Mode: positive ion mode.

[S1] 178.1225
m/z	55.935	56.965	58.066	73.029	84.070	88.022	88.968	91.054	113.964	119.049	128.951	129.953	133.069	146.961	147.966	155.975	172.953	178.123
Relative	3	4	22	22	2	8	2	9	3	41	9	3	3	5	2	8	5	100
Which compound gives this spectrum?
The ion is C11H16NO+. (p = 1.00). Observed at 74 s.
Assigned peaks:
  58.066 = C3H8N+
  91.054 = C7H7+ (loss of C4H9NO)
  119.049 = C8H7O+ (loss of C3H9N)
  178.123 = C11H16NO+ precursor
Chance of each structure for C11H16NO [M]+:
  trimethyl(phenacyl)azanium, C[N+](C)(C)CC(=O)c1ccccc1, p=40%
  (2-formylphenyl)methyl-trimethylazanium, C[N+](C)(C)Cc1ccccc1C=O, p=14%
  (3-formylphenyl)methyl-trimethylazanium, C[N+](C)(C)Cc1cccc(C=O)c1, p=10%
  (4-formylphenyl)methyl-trimethylazanium, C[N+](C)(C)Cc1ccc(C=O)cc1, p=3%
  none of these, p=33%

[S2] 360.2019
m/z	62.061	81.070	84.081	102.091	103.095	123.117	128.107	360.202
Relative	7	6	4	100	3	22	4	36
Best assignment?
Ion C17H30NO7+, likely [M+H]+ of C17H29NO7; structure open. (p = 0.92). Observed at 62 s.
Assigned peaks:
  62.061 = C2H8NO+
  81.070 = C6H9+
  102.091 = C5H12NO+
  123.117 = C9H15+
  360.202 = C17H30NO7+ precursor
Chance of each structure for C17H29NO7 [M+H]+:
  CC1(C)CC(OC(=O)CC(CC(=O)O)C(=O)O)CC(C)(C)N1CCO (in silico), p=13%
  none of these, p=87%

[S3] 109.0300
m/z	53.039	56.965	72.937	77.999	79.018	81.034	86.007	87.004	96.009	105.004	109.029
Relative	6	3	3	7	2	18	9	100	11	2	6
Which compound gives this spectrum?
No annotation. Observed at 63 s.

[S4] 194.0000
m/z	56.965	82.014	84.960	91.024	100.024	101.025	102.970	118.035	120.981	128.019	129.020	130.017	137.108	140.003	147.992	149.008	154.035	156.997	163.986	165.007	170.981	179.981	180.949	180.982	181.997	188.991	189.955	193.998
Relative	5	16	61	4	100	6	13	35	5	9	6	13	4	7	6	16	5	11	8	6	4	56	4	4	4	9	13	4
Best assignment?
No annotation. Observed at 20 s.

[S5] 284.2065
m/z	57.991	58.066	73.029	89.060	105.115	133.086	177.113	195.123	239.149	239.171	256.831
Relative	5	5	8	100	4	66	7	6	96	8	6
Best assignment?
Ion C12H30NO6+, likely [M+NH4]+ of C12H26O6; structure open. Class: Organooxygen compounds. (p = 0.91). Observed at 51 s.
Assigned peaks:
  73.029 = C3H5O2+
  89.060 = C4H9O2+
  133.086 = C6H13O3+
  195.123 = C8H19O5+ (loss of C4H11NO)
  239.149 = C10H23O6+ (loss of C2H7N)
Chance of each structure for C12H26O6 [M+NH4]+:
  3,6,9,12,15-Pentaoxaheptadecan-1-ol, CCOCCOCCOCCOCCOCCO, p=54%
  none of these, p=46%

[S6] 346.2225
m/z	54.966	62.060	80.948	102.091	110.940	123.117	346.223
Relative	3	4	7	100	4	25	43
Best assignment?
Ion C17H32NO6+, likely [M+H]+ of C17H31NO6; structure open. (p = 0.97). Observed at 54 s.
Assigned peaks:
  62.060 = C2H8NO+
  102.091 = C5H12NO+
  123.117 = C9H15+
  346.223 = C17H32NO6+ precursor
Chance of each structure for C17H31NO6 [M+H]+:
  CC1(C)CC(OC(=O)CCC(=O)OCCO)CC(C)(C)N1CCO (in silico), p=16%
  CC1(C)CC(OCCOC(=O)CCC(=O)O)CC(C)(C)N1CCO (in silico), p=5%
  none of these, p=79%

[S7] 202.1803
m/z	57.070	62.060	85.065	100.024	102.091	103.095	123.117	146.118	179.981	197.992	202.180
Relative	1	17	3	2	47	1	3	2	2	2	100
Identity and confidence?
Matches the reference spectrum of 4-Hydroxy-1-(2-hydroxyethyl)-2,2,6,6-tetramethylpiperidine. Formula C11H23NO2, ion [M+H]+, structure CC1(C)CC(O)CC(C)(C)N1CCO. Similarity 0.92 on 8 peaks. Observed at 15 s.
Assigned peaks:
  62.060 = C2H8NO+
  85.065 = C5H9O+
  102.091 = C5H12NO+
  123.117 = C9H15+ (loss of C2H9NO2)
  146.118 = C7H16NO2+ (loss of C4H8)
  202.180 = C11H24NO2+ precursor

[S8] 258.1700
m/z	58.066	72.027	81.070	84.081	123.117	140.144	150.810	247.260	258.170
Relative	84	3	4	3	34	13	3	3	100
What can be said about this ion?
Ion C13H24NO4+, likely [M+H]+ of C13H23NO4; structure open. (p = 0.99). Observed at 45 s.
Assigned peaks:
  58.066 = C3H8N+
  81.070 = C6H9+
  123.117 = C9H15+
  140.144 = C9H18N+
  258.170 = C13H24NO4+ precursor
Chance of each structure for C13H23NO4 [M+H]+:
  4-oxo-4-(2,2,6,6-tetramethylpiperidin-4-yl)oxybutanoic acid, CC1(C)CC(OC(=O)CCC(=O)O)CC(C)(C)N1, p=39%
  COC(=O)CC(=O)OC1CC(C)(C)NC(C)(C)C1, p=7%
  none of these, p=54%

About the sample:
Source given for the study: environmental samples
Instrument: Q Exactive
Preparation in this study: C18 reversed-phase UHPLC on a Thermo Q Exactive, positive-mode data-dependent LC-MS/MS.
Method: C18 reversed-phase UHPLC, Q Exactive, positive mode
Title: EMP 500 Metabolomics
MassIVE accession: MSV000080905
